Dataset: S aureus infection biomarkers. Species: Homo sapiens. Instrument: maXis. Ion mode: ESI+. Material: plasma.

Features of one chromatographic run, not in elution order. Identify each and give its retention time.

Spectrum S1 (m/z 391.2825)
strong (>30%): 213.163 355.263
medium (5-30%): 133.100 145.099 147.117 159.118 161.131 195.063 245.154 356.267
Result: [M+H-H2O]+ of C24H40O5: cholic acid, CC(CCC(=O)O)C1CCC2C3C(O)CC4CC(O)CCC4(C)C3CC(O)C12C, or an isomer much like it. Observed at 312 s.
Structure candidates, most likely first: 3alpha,12alpha-Dihydroxy-5beta-chol-8-en-24-oic Acid, CC(CCC(=O)O)C1CCC2C3=C(CC(O)C21C)C1(C)CCC(O)CC1CC3 as [M+H]+: 16% | cholic acid, CC(CCC(=O)O)C1CCC2C3C(O)CC4CC(O)CCC4(C)C3CC(O)C12C as [M+H-H2O]+: 10% | avicholic acid, CC(CCC(=O)O)C1C(O)CC2C3C(O)CC4CC(O)CCC4(C)C3CCC21C as [M+H-H2O]+: 3% | not listed: 71%
Fragment ions: 133.100 C10H13+ | 145.099 C11H13+ | 147.117 C11H15+ | 161.131 C12H17+ | 195.063 C10H11O4+ loss of C14H28 | 213.163 C16H21+ loss of C8H18O4 | 245.154 C16H21O2+ loss of C8H18O2 | 355.263 C24H35O2+ loss of 2 H2O

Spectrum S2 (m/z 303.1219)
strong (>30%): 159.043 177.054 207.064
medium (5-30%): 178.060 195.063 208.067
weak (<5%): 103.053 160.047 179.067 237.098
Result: [M+H-H2O]+ of C17H20O6: mycophenolic acid, COc1c(C)c2c(c(O)c1CC=C(C)CCC(=O)O)C(=O)OC2, or an isomer much like it. Likely class: Isocoumarans. Observed at 292 s.
Structure candidates for C17H20O6 [M+H-H2O]+, most likely first: mycophenolic acid, COc1c(C)c2c(c(O)c1CC=C(C)CCC(=O)O)C(=O)OC2: 44% | COc1c(C)c2c(c(O)c1CC=C(C)CCC(=O)O)CC(=O)O2: 3% | not listed: 53%
Fragment ions: 103.053 C8H7+ | 159.043 C10H7O2+ loss of C7H12O3 | 177.054 C10H9O3+ loss of C7H10O2 | 195.063 C10H11O4+ loss of C7H8O | 207.064 C11H11O4+ loss of C6H8O

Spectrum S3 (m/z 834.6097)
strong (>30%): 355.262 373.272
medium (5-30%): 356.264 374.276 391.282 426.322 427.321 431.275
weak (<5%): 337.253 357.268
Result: Ion formula C48H84NO10+; adduct and structure open. Observed at 313 s.
Fragment ions: 355.262 C24H35O2+ | 373.272 C24H37O3+ | 391.282 C24H39O4+ | 426.322 C24H44NO5+

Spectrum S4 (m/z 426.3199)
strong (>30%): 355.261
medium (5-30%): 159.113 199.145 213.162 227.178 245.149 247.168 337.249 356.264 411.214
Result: [M+NH4]+ of C24H40O5: cholic acid, CC(CCC(=O)O)C1CCC2C3C(O)CC4CC(O)CCC4(C)C3CC(O)C12C, or an isomer much like it. Observed at 312 s.
Structure candidates for C24H40O5 [M+NH4]+, most likely first: cholic acid, CC(CCC(=O)O)C1CCC2C3C(O)CC4CC(O)CCC4(C)C3CC(O)C12C: 45% | Muricholic acid, CC(CCC(=O)O)C1CCC2C3C(O)C(O)C4CC(O)CCC4(C)C3CCC12C: 10% | CC(CCC(=O)O)C1C(O)CC2C3C(O)CC4CCCCC4(C)C3CC(O)C21C: 7% | CC(CCC(=O)O)C1CC(O)C2C3CCC4CC(O)CCC4(C)C3C(O)CC12C: 5% | 1,3,12-Trihydroxycholan-24-oic acid, CC(CCC(=O)O)C1CCC2C3CCC4CC(O)CC(O)C4(C)C3CC(O)C12C: 4% | not listed: 29%
Fragment ions: 199.145 C15H19+ | 213.162 C16H21+ | 227.178 C17H23+ loss of C7H21NO5 | 337.249 C24H33O+ loss of H11NO4 | 355.261 C24H35O2+ loss of H9NO3

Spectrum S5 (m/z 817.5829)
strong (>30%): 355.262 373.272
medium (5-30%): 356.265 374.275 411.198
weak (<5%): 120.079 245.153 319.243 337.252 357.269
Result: Ion formula C48H81O10+; adduct and structure open. Observed at 313 s.
Structure candidates for C24H40O5 [2M+H]+, most likely first: cholic acid, CC(CCC(=O)O)C1CCC2C3C(O)CC4CC(O)CCC4(C)C3CC(O)C12C: 30% | not listed: 70%
Fragment ions: 355.262 C24H35O2+ | 373.272 C24H37O3+ | 411.198 C21H31O8+

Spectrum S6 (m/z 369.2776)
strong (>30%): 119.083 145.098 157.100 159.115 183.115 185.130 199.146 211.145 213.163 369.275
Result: Ion formula C25H37O2+; adduct and structure open. Another ion of the same compound would help confirm this. Observed at 353 s.
Fragment ions: 157.100 C12H13+ | 159.115 C12H15+ | 183.115 C14H15+ loss of C11H22O2 | 185.130 C14H17+ loss of C11H20O2 | 199.146 C15H19+ loss of C10H18O2 | 211.145 C16H19+ loss of C9H18O2 | 213.163 C16H21+ loss of C9H16O2 | 369.275 C25H37O2+ precursor

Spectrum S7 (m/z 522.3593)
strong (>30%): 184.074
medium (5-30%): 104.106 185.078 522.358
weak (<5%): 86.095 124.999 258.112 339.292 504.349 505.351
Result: Ion formula C26H53NO7P+; adduct and structure open. Likely class: Glycerophospholipids. Observed at 403 s.
Fragment ions: 104.106 C5H14NO+ | 124.999 C2H6O4P+ | 522.358 C26H53NO7P+ precursor

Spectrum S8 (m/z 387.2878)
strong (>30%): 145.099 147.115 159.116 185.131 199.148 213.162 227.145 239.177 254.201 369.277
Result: C25H42O5, seen as [M+H-2H2O]+; assigned to Cholic Acid, Methyl Ester, COC(=O)CCC(C)C1CCC2C3C(O)CC4CC(O)CCC4(C)C3CC(O)C12C. Observed at 355 s.
Structure candidates for C25H42O5 [M+H-2H2O]+, most likely first: Cholic Acid, Methyl Ester, COC(=O)CCC(C)C1CCC2C3C(O)CC4CC(O)CCC4(C)C3CC(O)C12C: 91% | not listed: 9%
Fragment ions: 145.099 C11H13+ | 147.115 C11H15+ | 159.116 C12H15+ | 185.131 C14H17+ | 199.148 C15H19+ loss of C10H20O3 | 213.162 C16H21+ loss of C9H18O3 | 239.177 C18H23+ loss of C7H16O3 | 369.277 C25H37O2+ loss of H2O
